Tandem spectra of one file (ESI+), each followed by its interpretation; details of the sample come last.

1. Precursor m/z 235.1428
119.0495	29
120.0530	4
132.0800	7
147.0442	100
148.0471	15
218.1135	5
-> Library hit: Coumaroyl putrescin; C13H18N2O2; [M+H]+; NCCCCNC(=O)C=Cc1ccc(O)cc1. Compound class: Phenylpropanoids and polyketides / Cinnamic acids and derivatives. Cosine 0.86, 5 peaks. Elutes at 0.9 min.
Fragment ions: 147.0442 C9H7O2+ coumaroyl acylium | 119.0495 C8H7O+ (piece *C=Cc1ccc(O)cc1)

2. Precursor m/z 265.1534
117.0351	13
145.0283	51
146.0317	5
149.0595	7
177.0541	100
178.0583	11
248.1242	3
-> [M+H]+ of Feruloylputrescine (C14H20N2O3); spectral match. COc1cc(C=CC(=O)NCCCCN)ccc1O. Belongs to Cinnamic acids and derivatives. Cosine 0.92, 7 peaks. Elutes at 1.2 min.
Fragment ions: 177.0541 C10H9O3+ feruloyl acylium | 149.0595 C9H9O2+ (piece *C=Cc1ccc(O)c(OC)c1) | 145.0283 C9H5O2+

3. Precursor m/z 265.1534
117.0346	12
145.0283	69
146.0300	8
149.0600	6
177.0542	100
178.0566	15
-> Level 2: Feruloylputrescine | C14H20N2O3 | [M+H]+ | COc1cc(C=CC(=O)NCCCCN)ccc1O. Compound class: Cinnamic acids and derivatives. Elutes at 1.2 min.
Fragment ions: 177.0542 C10H9O3+ feruloyl acylium | 149.0600 C9H9O2+ (piece *C=Cc1ccc(O)c(OC)c1) | 145.0283 C9H5O2+

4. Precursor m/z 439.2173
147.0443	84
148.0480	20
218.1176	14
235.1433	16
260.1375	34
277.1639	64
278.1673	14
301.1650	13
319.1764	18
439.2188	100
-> C20H31N4O7+; most likely C20H30N4O7 as [M+H]+. No structure assigned. Likely class: Cinnamic acids and derivatives. Confidence 0.98. Elutes at 1.9 min.
Fragment ions: 439.2188 C20H31N4O7+ (precursor) | 277.1639 C13H25O6+ | 235.1433 C13H19N2O2+ | 218.1176 C13H16NO2+ | 147.0443 C9H7O2+
Possible structures for C20H30N4O7 [M+H]+ (probability): N=C(NCCCCNC(=O)C=Cc1ccc(O)cc1)NC1OC(CO)C(O)C(O)C1O (in silico) (0.15) | none of these (0.85)

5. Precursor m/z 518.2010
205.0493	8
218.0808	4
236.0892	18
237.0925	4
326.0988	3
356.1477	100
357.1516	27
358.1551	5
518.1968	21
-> C26H32NO10+; most likely C26H31NO10 as [M+H]+. No structure assigned. Likely class: Flavonoids. Confidence 0.97. Elutes at 2.7 min.
Fragment ions: 518.1968 C26H32NO10+ (precursor) | 356.1477 C20H22NO5+ | 205.0493 C11H9O4+

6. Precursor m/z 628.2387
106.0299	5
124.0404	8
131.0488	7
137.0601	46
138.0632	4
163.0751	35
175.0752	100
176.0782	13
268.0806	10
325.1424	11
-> The ion is C32H38NO12+. Confidence 0.92. Elutes at 2.9 min.
Fragment ions: 325.1424 C20H21O4+ | 268.0806 C12H14NO6+ | 175.0752 C11H11O2+ | 163.0751 C10H11O2+ | 137.0601 C8H9O2+ | 131.0488 C9H7O+

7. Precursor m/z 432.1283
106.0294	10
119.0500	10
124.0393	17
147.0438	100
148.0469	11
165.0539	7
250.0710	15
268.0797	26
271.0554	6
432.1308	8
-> C21H22NO9+; most likely C21H21NO9 as [M+H]+. No structure assigned. Confidence 0.92. Elutes at 2.9 min.
Fragment ions: 432.1308 C21H22NO9+ (precursor) | 250.0710 C12H12NO5+ | 165.0539 C9H9O3+ | 147.0438 C9H7O2+ | 124.0393 C6H6NO2+ | 119.0500 C8H7O+ | 106.0294 C6H4NO+
Possible structures for C21H21NO9 [M+H]+ (probability): O=C(C=Cc1ccc(O)cc1)OC1OC(COC(=O)c2cccnc2)C(O)C(O)C1O (in silico) (0.15) | O=C(C=Cc1ccc(O)cc1)OCC1OC(OC(=O)c2cccnc2)C(O)C(O)C1O (in silico) (0.04) | none of these (0.81)

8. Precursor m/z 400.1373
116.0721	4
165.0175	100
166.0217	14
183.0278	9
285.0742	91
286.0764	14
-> The ion is C21H22NO7+. Likely class: Flavonoids. Confidence 0.96. Elutes at 3.0 min.
Fragment ions: 285.0742 C16H13O5+ | 183.0278 C8H7O5+ | 165.0175 C8H5O4+

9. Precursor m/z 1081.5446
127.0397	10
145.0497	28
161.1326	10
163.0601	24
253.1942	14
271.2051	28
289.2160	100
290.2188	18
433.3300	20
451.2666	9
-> The ion is C51H85O24+. Likely class: Steroids and steroid derivatives. Confidence 0.99. Elutes at 3.2 min.
Fragment ions: 451.2666 C25H39O7+ | 433.3300 C27H45O4+ | 289.2160 C19H29O2+ | 271.2051 C19H27O+ | 253.1942 C19H25+ | 163.0601 C6H11O5+ | 161.1326 C12H17+ | 145.0497 C6H9O4+ | 127.0397 C6H7O3+

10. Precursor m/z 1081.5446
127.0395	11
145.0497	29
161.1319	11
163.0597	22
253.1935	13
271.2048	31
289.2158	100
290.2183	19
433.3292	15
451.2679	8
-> The ion is C51H85O24+. Likely class: Steroids and steroid derivatives. Confidence 0.99. Elutes at 3.2 min.
Fragment ions: 451.2679 C25H39O7+ | 433.3292 C27H45O4+ | 289.2158 C19H29O2+ | 271.2048 C19H27O+ | 253.1935 C19H25+ | 163.0597 C6H11O5+ | 161.1319 C12H17+ | 145.0497 C6H9O4+ | 127.0395 C6H7O3+

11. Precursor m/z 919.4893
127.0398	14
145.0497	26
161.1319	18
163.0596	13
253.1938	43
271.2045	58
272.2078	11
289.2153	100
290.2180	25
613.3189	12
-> The ion is C45H75O19+. Likely class: Steroids and steroid derivatives. Confidence 0.95. Elutes at 3.2 min.
Fragment ions: 613.3189 C31H49O12+ | 289.2153 C19H29O2+ | 271.2045 C19H27O+ | 253.1938 C19H25+ | 163.0596 C6H11O5+ | 161.1319 C12H17+ | 145.0497 C6H9O4+ | 127.0398 C6H7O3+

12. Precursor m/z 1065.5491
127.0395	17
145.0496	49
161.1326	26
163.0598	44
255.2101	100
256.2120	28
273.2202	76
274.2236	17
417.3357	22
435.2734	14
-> Tomatoside A, CC(CCC1(O)OC2CC3C4CCC5CC(OC6OC(CO)C(OC7OC(CO)C(O)C(O)C7OC7OC(CO)C(O)C(O)C7O)C(O)C6O)CCC5(C)C4CCC3(C)C2C1C)COC1OC(CO)C(O)C(O)C1O or a close isomer (C51H86O24, [M+H-H2O]+). Likely class: Steroids and steroid derivatives. Confidence 0.95. Elutes at 3.5 min.
Fragment ions: 435.2734 C25H39O6+ | 417.3357 C27H45O3+ | 273.2202 C19H29O+ | 255.2101 C19H27+ | 163.0598 C6H11O5+ | 161.1326 C12H17+ | 145.0496 C6H9O4+ | 127.0395 C6H7O3+

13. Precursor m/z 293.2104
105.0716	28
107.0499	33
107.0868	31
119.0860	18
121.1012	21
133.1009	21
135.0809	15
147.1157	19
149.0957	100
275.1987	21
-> The ion is C18H29O3+. Confidence 1.00. Elutes at 5.8 min.
Fragment ions: 149.0957 C10H13O+ | 135.0809 C9H11O+ | 133.1009 C10H13+ | 121.1012 C9H13+ | 119.0860 C9H11+ | 107.0499 C7H7O+

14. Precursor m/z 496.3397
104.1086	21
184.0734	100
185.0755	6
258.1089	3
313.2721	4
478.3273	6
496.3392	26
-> The ion is C24H51NO7P+. Likely class: Glycerophospholipids. Confidence 0.99. Elutes at 5.8 min.
Fragment ions: 496.3392 C24H51NO7P+ (precursor) | 478.3273 C24H49NO6P+ (loss of H2O) | 313.2721 C19H37O3+ | 184.0734 C5H15NO4P+

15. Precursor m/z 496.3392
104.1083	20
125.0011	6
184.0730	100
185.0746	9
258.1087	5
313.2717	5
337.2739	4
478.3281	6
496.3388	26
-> LPC 16:0, C24H50NO7P, [M+H]+; lysophosphatidylcholine by its class-specific fragments. Branching and the place of the chain on the backbone are not determined. Elutes at 5.9 min.
Fragment ions: 496.3388 C24H51NO7P+ (precursor) | 478.3281 C24H49NO6P+ (loss of H2O) | 258.1087 C8H21NO6P+ | 184.0730 C5H15NO4P+

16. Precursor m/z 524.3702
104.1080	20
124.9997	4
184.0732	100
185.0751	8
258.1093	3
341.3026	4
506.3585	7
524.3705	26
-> LPC 18:0, C26H54NO7P, [M+H]+; lysophosphatidylcholine by its class-specific fragments. Elutes at 6.5 min.
Fragment ions: 524.3705 C26H55NO7P+ (precursor) | 506.3585 C26H53NO6P+ (loss of H2O) | 184.0732 C5H15NO4P+ | 124.9997 C2H6O4P+ | 104.1080 C5H14NO+

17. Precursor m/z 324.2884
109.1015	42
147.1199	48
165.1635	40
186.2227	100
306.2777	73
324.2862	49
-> The ion is C20H38NO2+. Confidence 1.00. Elutes at 6.5 min.
Fragment ions: 324.2862 C20H38NO2+ (precursor) | 306.2777 C20H36NO+ (loss of H2O) | 186.2227 C12H28N+ | 165.1635 C12H21+ | 109.1015 C8H13+

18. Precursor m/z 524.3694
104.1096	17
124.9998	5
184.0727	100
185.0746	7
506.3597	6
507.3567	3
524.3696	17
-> The ion is C26H55NO7P+. Likely class: Glycerophospholipids. Confidence 1.00. Elutes at 6.5 min.
Fragment ions: 524.3696 C26H55NO7P+ (precursor) | 506.3597 C26H53NO6P+ (loss of H2O) | 184.0727 C5H15NO4P+ | 124.9998 C2H6O4P+

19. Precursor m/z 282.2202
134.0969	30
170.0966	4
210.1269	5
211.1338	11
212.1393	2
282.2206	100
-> C20H28N+; most likely C20H27N as [M+H]+. No structure assigned. Likely class: Benzene and substituted derivatives. Confidence 0.99. Elutes at 7.6 min.
Fragment ions: 282.2206 C20H28N+ (precursor) | 210.1269 C15H16N+ (loss of C5H12) | 170.0966 C12H12N+ | 134.0969 C9H12N+
Possible structures for C20H27N [M+H]+ (probability): N-phenyl-4-(2,4,4-trimethylpentan-2-yl)aniline, CC(C)(C)CC(C)(C)c1ccc(Nc2ccccc2)cc1 (0.32) | DBDPA, CC(C)(C)c1ccc(Nc2ccc(C(C)(C)C)cc2)cc1 (0.04) | none of these (0.64)

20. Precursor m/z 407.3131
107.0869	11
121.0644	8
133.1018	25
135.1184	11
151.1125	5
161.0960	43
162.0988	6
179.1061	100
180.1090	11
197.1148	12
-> C25H43O4+; most likely C25H42O4 as [M+H]+. No structure assigned. Confidence 0.92. Elutes at 8.3 min.
Fragment ions: 179.1061 C11H15O2+ | 161.0960 C11H13O+ | 151.1125 C10H15O+ | 133.1018 C10H13+ | 121.0644 C8H9O+
Possible structures for C25H42O4 [M+H]+ (probability): CCCCCCCCCCCCCC(=O)OC1CC(C)(C)C2=CC(=O)OC2(C)C1 (in silico) (0.21) | none of these (0.79)

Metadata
Source: Capsicum annuum
Mass spectrometer: maXis
Sample: method: maXis QTOF, C18, positive mode; material: fruit
Project: 3D Nightshade MaXis
